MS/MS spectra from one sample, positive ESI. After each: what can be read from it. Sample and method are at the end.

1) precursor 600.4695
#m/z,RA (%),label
133.0863,100,C6H13O3+
133.1135,6,
134.0895,17,
135.0907,10,
149.0231,6,C8H5O3+
177.1122,33,C8H17O4+
178.1167,10,
184.0685,6,
221.1381,7,C10H21O5+
256.2985,6,C17H38N+
301.1446,10,
309.1882,7,
319.2242,6,
327.1982,9,
350.3181,6,
364.2841,6,
371.2240,11,
415.2557,27,C18H39O10+
Interpretation: Polidocanol, CCCCCCCCCCCCOCCOCCOCCOCCOCCOCCOCCOCCOCCO or a close isomer (C30H62O10, [M+NH4]+). Likely class: Organooxygen compounds. RT = 6.8 min.
Ranked candidates for C30H62O10 [M+NH4]+: Polidocanol, CCCCCCCCCCCCOCCOCCOCCOCCOCCOCCOCCOCCOCCO: 44% | CCCCCCCCCCC(C)OCCOCCOCCOCCOCCOCCOCCOCCOCCO (in silico): 6% | none of these: 50%

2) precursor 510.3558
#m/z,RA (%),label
110.1042,7,
111.0595,6,
150.9706,6,
155.0079,10,
183.1190,6,
184.0725,10,C5H15NO4P+
251.2351,6,C17H31O+
258.2751,8,
270.3156,20,C18H40N+
271.3227,6,
282.3121,10,
296.3257,6,
297.3052,6,
338.3408,11,C22H44NO+
360.2503,6,
369.3368,100,C23H45O3+
370.3383,22,
492.5477,10,
Interpretation: Composition C25H53NO7P+; not identified further. Likely class: Glycerophospholipids. RT = 7.4 min

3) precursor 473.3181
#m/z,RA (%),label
125.0592,4,
249.0663,19,C13H14O3P+
305.1297,54,C17H22O3P+
306.1299,14,
361.1921,100,C21H30O3P+
362.1937,32,
417.2540,16,C25H38O3P+ (C4H8 lost)
418.2612,5,
Interpretation: C29H46O3P+; most likely C29H45O3P as [M+H]+. No structure assigned. Likely class: Benzene and substituted derivatives. RT = 8.9 min.
Ranked candidates for C29H45O3P [M+H]+: CC(C)(C)c1ccc(OP(C)(=O)Oc2ccc(C(C)(C)C)cc2C(C)(C)C)c(C(C)(C)C)c1: 25% | bis(2,4-ditert-butylphenyl) methyl phosphite, COP(Oc1ccc(C(C)(C)C)cc1C(C)(C)C)Oc1ccc(C(C)(C)C)cc1C(C)(C)C: 14% | Cc1cc(C(C)(C)C)c(OP(O)Oc2ccc(C(C)(C)C)cc2C(C)(C)C)c(C(C)(C)C)c1: 11% | none of these: 50%

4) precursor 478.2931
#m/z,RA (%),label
95.0846,10,C7H11+
109.1002,12,C8H13+
121.0988,9,
123.1168,9,C9H15+
125.0976,9,
133.1012,22,C10H13+
135.1190,9,
147.1183,10,
149.1325,8,C11H17+
175.1478,9,C13H19+
243.1724,7,
245.2331,15,
263.2417,11,
306.2808,21,C20H36NO+
337.2730,100,C21H37O3+
338.2818,36,C17H41NO3P+
339.3074,19,
407.1005,9,
Interpretation: Composition C23H45NO7P+; not identified further. Likely class: Glycerophospholipids. RT = 5.9 min

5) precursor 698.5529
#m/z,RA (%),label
44.9794,11,
119.0846,31,C9H11+
135.1172,11,C10H15+
148.0831,12,
169.0240,11,
184.0721,100,
227.1318,12,
252.2734,12,
264.2700,30,C18H34N+
292.3092,12,
335.2520,11,
362.2416,13,
420.3653,11,C23H50NO5+
435.1984,12,
462.3624,11,
495.5774,11,
518.5029,16,
680.4844,11,
Interpretation: Fragments are those of a hexosylceramide. Mass fits HexCer 18:1;O2/16:1, C40H75NO8, as [M+H]+. Double-bond positions are not determined. RT = 9.8 min

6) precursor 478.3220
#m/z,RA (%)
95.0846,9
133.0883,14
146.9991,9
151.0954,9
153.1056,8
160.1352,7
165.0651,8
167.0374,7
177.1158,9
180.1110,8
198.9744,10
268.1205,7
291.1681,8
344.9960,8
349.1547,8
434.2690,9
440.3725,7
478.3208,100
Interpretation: Unknown. RT = 6.9 min

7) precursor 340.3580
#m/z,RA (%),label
92.0163,9,
102.0940,26,
109.1034,10,
114.0896,10,
116.1054,9,
130.1196,10,
144.1369,11,
149.1324,14,C11H17+
158.1542,10,C9H20NO+
172.1733,10,
256.2763,9,
284.2127,12,
284.2950,100,C18H38NO+ (C4H8 lost)
285.1921,10,
285.2938,15,
286.8629,14,
299.1592,11,
340.3564,52,C22H46NO+ (precursor)
Interpretation: C22H46NO+; most likely C22H45NO as [M+H]+. No structure assigned. Likely class: Fatty Acyls. RT = 9.2 min.
Ranked candidates for C22H45NO [M+H]+: N-butyloctadecanamide, CCCCCCCCCCCCCCCCCC(=O)NCCCC: 44% | Docosanamide, CCCCCCCCCCCCCCCCCCCCCC(N)=O: 4% | none of these: 52%

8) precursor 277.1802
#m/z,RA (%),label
105.0827,4,
107.0515,4,
118.0780,4,
121.0297,15,
131.0829,8,
147.1174,5,C11H15+
149.0236,100,C8H5O3+
149.0508,7,
159.1172,5,C12H15+
165.0832,4,
179.1077,20,
180.1090,4,
193.1631,4,
205.1047,8,
217.1600,6,
219.1375,13,C14H19O2+ (C3H6O lost)
235.1674,16,C15H23O2+ (C2H2O lost)
Interpretation: C17H25O3+; most likely C17H24O3 as [M+H]+. No structure assigned. RT = 6.5 min

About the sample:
Study organism: Pseudomonas aeruginosa group
MS platform: maXis
Study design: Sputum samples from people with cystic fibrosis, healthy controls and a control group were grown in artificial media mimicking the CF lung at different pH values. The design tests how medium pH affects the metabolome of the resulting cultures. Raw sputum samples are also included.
Setting: pH 7
Material: sputum culture in artificial CF medium
Project: WinCF pH Experiments
MassIVE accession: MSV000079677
